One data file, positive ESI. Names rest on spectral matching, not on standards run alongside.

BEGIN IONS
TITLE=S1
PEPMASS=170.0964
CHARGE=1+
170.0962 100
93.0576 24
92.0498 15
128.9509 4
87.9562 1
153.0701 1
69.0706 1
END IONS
Composition C12H12N+; not identified further. Class: Benzene and substituted derivatives. Confidence 1.00. Retention time: 7.9 min.
Annotated peaks: m/z 92.0498 C6H6N+ | m/z 93.0576 C6H7N+• | m/z 170.0962 precursor

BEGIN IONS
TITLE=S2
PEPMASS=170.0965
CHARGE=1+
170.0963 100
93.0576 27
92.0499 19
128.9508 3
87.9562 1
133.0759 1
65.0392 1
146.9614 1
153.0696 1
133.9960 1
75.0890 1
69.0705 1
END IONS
Composition C12H12N+; not identified further. Class: Benzene and substituted derivatives. Confidence 1.00. Retention time: 8.1 min.
Annotated peaks: m/z 92.0499 C6H6N+ | m/z 93.0576 C6H7N+• | m/z 170.0963 precursor

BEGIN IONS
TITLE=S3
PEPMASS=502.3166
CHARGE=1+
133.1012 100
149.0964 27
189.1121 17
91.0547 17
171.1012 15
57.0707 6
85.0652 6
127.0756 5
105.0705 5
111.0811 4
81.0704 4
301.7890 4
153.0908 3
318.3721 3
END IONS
[M+NH4]+ of C29H40O6; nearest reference CCCc1ccc(C2OC(C(O)CO)C3OC(c4ccc(CCC)cc4)OC(CCC)C3O2)cc1, or a close isomer. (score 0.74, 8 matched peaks). Retention time: 7.7 min.
Annotated peaks: m/z 85.0652 C5H9O+ | m/z 91.0547 C7H7+ | m/z 105.0705 C8H9+ | m/z 133.1012 C10H13+ | m/z 149.0964 C10H13O+ | m/z 153.0908 C9H13O2+ | m/z 171.1012 C9H15O3+ | m/z 189.1121 C9H17O4+

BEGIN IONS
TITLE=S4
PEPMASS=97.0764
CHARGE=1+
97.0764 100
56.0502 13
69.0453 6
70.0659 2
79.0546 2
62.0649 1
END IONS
Composition C5H9N2+; not identified further. Confidence 1.00. Retention time: 7.7 min.
Annotated peaks: m/z 56.0502 C3H6N+ | m/z 69.0453 C3H5N2+ | m/z 70.0659 C4H8N+ | m/z 97.0764 precursor

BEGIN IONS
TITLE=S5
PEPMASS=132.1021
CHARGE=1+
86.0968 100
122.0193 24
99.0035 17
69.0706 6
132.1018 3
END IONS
Likely formula C6H13NO2 ([M+H]+, ion C6H14NO2+). Confidence 0.99. Retention time: 7.2 min.
Chance of each structure for C6H13NO2 [M+H]+: Leucine, CC(C)CC(N)C(=O)O 0.30 | Isoleucine, CCC(C)C(N)C(=O)O 0.13 | Norleucine, CCCCC(N)C(=O)O 0.03 | none of these 0.54
Annotated peaks: m/z 69.0706 C5H9+ | m/z 86.0968 C5H12N+ | m/z 132.1018 precursor

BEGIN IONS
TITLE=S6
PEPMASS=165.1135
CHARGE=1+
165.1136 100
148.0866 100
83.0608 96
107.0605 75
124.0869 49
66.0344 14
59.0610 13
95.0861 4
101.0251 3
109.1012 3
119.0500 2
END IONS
Composition C8H13N4+; not identified further. Confidence 1.00. Retention time: 7.9 min.
Annotated peaks: m/z 59.0610 C2H7N2+ | m/z 66.0344 C4H4N+ | m/z 83.0608 C4H7N2+ | m/z 107.0605 C6H7N2+ | m/z 124.0869 C6H10N3+ | m/z 148.0866 C8H10N3+ | m/z 165.1136 precursor

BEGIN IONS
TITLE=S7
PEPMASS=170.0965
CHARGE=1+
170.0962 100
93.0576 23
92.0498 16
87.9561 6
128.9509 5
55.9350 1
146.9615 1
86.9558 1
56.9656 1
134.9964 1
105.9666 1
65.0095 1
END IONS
Composition C12H12N+; not identified further. Class: Benzene and substituted derivatives. Confidence 1.00. Retention time: 7.1 min.
Annotated peaks: m/z 92.0498 C6H6N+ | m/z 93.0576 C6H7N+• | m/z 170.0962 precursor

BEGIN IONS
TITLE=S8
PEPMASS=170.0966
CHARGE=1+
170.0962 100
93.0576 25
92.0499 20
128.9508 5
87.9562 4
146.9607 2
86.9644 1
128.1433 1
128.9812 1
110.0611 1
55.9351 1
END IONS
Composition C12H12N+; not identified further. Confidence 1.00. Retention time: 7.3 min.
Annotated peaks: m/z 92.0499 C6H6N+ | m/z 93.0576 C6H7N+• | m/z 170.0962 precursor

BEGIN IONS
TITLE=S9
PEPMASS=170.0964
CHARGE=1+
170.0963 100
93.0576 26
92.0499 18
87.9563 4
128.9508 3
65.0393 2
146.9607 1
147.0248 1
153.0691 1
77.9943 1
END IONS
Composition C12H12N+; not identified further. Confidence 1.00. Retention time: 7.7 min.
Annotated peaks: m/z 65.0393 C5H5+ | m/z 92.0499 C6H6N+ | m/z 93.0576 C6H7N+• | m/z 170.0963 precursor

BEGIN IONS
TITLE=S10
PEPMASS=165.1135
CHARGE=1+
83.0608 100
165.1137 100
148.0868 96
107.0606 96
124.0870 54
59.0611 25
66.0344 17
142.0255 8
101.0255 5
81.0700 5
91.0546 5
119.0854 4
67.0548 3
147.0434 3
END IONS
Composition C8H13N4+; not identified further. Confidence 1.00. Retention time: 7.5 min.
Annotated peaks: m/z 59.0611 C2H7N2+ | m/z 66.0344 C4H4N+ | m/z 81.0700 C6H9+ | m/z 83.0608 C4H7N2+ | m/z 107.0606 C6H7N2+ | m/z 124.0870 C6H10N3+ | m/z 148.0868 C8H10N3+ | m/z 165.1137 precursor

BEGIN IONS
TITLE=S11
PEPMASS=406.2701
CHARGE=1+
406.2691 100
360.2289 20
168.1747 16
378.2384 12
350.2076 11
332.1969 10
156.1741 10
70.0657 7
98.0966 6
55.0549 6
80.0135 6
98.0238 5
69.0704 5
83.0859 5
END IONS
Likely formula C22H35N3O4 ([M+H]+, ion C22H36N3O4+). Confidence 0.76. Retention time: 7.9 min.
Annotated peaks: m/z 55.0549 C4H7+ | m/z 69.0704 C5H9+ | m/z 70.0657 C4H8N+ | m/z 80.0135 C4H2NO+ | m/z 83.0859 C6H11+ | m/z 98.0238 C4H4NO2+ | m/z 98.0966 C6H12N+ | m/z 156.1741 C10H22N+ | m/z 168.1747 C11H22N+ | m/z 332.1969 C18H26N3O3+ | m/z 350.2076 C18H28N3O4+ | m/z 360.2289 C20H30N3O3+ | m/z 378.2384 C20H32N3O4+ | m/z 406.2691 precursor

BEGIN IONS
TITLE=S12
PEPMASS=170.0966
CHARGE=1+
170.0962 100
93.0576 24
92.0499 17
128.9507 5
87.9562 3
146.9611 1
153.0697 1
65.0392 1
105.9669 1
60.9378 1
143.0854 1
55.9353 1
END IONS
Composition C12H12N+; not identified further. Class: Benzene and substituted derivatives. Confidence 1.00. Retention time: 7.5 min.
Annotated peaks: m/z 65.0392 C5H5+ | m/z 92.0499 C6H6N+ | m/z 93.0576 C6H7N+• | m/z 153.0697 C12H9+ | m/z 170.0962 precursor

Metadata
Acquired on: Q Exactive Plus
Setting: city: Ladera Ranch
State: CA
Extract: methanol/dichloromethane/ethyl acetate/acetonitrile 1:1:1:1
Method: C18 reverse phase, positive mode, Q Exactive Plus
Material: backyard soil
Project: Universtiy of Oklahoma USA soils 2019
